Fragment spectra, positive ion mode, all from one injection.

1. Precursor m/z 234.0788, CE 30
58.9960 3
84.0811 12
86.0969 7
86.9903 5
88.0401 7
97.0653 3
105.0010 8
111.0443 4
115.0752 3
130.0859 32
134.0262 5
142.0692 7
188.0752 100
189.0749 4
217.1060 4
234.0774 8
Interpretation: Ion C9H16NO4S+, likely [M+H]+ of C9H15NO4S; structure open. Class: Carboxylic acids and derivatives. Retention time: 5.0 min.
Fragment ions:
84.0811 = C5H10N+
86.0969 = C5H12N+
86.9903 = C3H3OS+
88.0401 = C3H6NO2+
105.0010 = C3H5O2S+
111.0443 = C6H7O2+
130.0859 = C6H12NO2+
142.0692 = C7H12NS+
188.0752 = C8H14NO2S+
Structure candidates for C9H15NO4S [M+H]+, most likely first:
0.15 CC(C)CC1(C(=O)O)NC(C(=O)O)CS1 (in silico)
0.85 none of these

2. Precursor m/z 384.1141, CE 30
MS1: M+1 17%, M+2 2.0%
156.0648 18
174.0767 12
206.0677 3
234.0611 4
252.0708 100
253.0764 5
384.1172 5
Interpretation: Formula C14H17N5O8, ion [M+H]+. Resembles S-N6-succinyladenosine (O=C(O)CC(Nc1ncnc2c1ncn2C1OC(CO)C(O)C1O)C(=O)O) but not peak for peak; possibly an isomer. Class: Nucleosides, nucleotides, and analogues > Purine nucleosides. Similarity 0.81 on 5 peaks. Retention time: 4.9 min.
Fragment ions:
206.0677 = C8H8N5O2+
234.0611 = C8H12NO7+
384.1172 = C14H18N5O8+ precursor

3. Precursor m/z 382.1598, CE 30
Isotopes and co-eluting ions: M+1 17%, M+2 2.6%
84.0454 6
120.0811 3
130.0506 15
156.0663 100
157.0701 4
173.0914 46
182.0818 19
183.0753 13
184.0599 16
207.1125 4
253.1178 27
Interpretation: Ion C17H24N3O7+, likely [M+H]+ of C17H23N3O7; structure open. Class: Carboxylic acids and derivatives. Retention time: 4.8 min.
Fragment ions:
84.0454 = C4H6NO+
130.0506 = C5H8NO3+
156.0663 = C7H10NO3+
182.0818 = C9H12NO3+

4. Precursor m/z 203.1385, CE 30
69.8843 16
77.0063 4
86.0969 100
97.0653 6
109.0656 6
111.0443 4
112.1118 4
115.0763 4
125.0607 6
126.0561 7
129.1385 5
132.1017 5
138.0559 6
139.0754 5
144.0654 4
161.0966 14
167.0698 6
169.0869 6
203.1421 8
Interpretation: Composition C9H19N2O3+; not identified further. Class: Carboxylic acids and derivatives. Retention time: 4.8 min.
Fragment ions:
86.0969 = C5H12N+
97.0653 = C6H9O+
109.0656 = C7H9O+
125.0607 = C7H9O2+
126.0561 = C6H8NO2+
129.1385 = C7H17N2+
132.1017 = C6H14NO2+
139.0754 = C8H11O2+
144.0654 = C6H10NO3+
Structure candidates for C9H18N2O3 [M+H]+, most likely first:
0.25 Ala-Ile, CCC(C)C(NC(=O)C(C)N)C(=O)O
0.15 Ala-Leu, CC(C)CC(NC(=O)C(C)N)C(=O)O
0.10 Leu-ala, CC(C)CC(N)C(=O)NC(C)C(=O)O
0.50 none of these

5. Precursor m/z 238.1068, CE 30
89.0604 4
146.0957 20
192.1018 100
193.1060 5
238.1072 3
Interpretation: Ion C12H16NO4+, likely [M+H]+ of C12H15NO4; structure open. Class: Carboxylic acids and derivatives. Retention time: 4.9 min.
Fragment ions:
192.1018 = C11H14NO2+
238.1072 = C12H16NO4+ precursor
Structure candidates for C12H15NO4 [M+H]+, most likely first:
0.30 1-carboxyethylphenylalanine, CC(NC(Cc1ccccc1)C(=O)O)C(=O)O
0.70 none of these

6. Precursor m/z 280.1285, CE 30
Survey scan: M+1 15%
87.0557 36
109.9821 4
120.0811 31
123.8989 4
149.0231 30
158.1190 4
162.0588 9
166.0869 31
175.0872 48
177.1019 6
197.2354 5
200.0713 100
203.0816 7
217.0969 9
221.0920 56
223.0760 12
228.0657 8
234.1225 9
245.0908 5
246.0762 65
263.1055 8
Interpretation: asparaginyl-phenylalanine, C13H17N3O4, [M+H]+, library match (level 2). SMILES NC(=O)CC(N)C(=O)NC(Cc1ccccc1)C(=O)O. Compound class: Organic acids and derivatives / Carboxylic acids and derivatives. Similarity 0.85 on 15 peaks. Retention time: 4.9 min.
Fragment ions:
87.0557 = C3H7N2O+
120.0811 = C8H10N+ phenylalanine immonium
149.0231 = C8H5O3+
166.0869 = C9H12NO2+
175.0872 = C10H11N2O+
177.1019 = C10H13N2O+
200.0713 = C12H10NO2+
203.0816 = C11H11N2O2+
217.0969 = C12H13N2O2+
221.0920 = C11H13N2O3+

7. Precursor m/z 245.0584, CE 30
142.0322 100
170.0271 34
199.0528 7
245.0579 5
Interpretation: Ion C9H13N2O4S+, likely [M+H]+ of C9H12N2O4S; structure open. Class: Carboxylic acids and derivatives. Retention time: 5.0 min.
Fragment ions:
142.0322 = C6H8NOS+
170.0271 = C7H8NO2S+
245.0579 = C9H13N2O4S+ precursor
Structure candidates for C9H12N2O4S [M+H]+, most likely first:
0.13 O=C(O)CNC(=O)C1CSC2CCC(=O)N21 (in silico)
0.06 Cc1sc(=O)n(CC(=O)NCC(=O)O)c1C
0.81 none of these

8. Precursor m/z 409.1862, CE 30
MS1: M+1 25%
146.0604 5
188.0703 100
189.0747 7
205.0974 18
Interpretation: Composition C22H25N4O4+; not identified further. Class: Indoles and derivatives. Retention time: 5.0 min.
Fragment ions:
146.0604 = C9H8NO+
188.0703 = C11H10NO2+
205.0974 = C11H13N2O2+
Structure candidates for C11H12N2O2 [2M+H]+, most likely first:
0.30 Tryptophan, NC(Cc1c[nH]c2ccccc12)C(=O)O
0.70 none of these

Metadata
Organism: Homo sapiens
Mass spectrometer: Agilent 6545 QTOF
Preparation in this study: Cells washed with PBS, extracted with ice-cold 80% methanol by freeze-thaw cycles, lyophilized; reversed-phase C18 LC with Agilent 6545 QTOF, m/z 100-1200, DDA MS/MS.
Run details: strain: MDA-MB-231; material: breast cancer cells; extract: 80% methanol; genotype: control (empty vector); chromatography: Reversed phase; Agilent InfityLab Poroshell 120 SB-C18 (100 x 2.1mm, 2.7um)
Project: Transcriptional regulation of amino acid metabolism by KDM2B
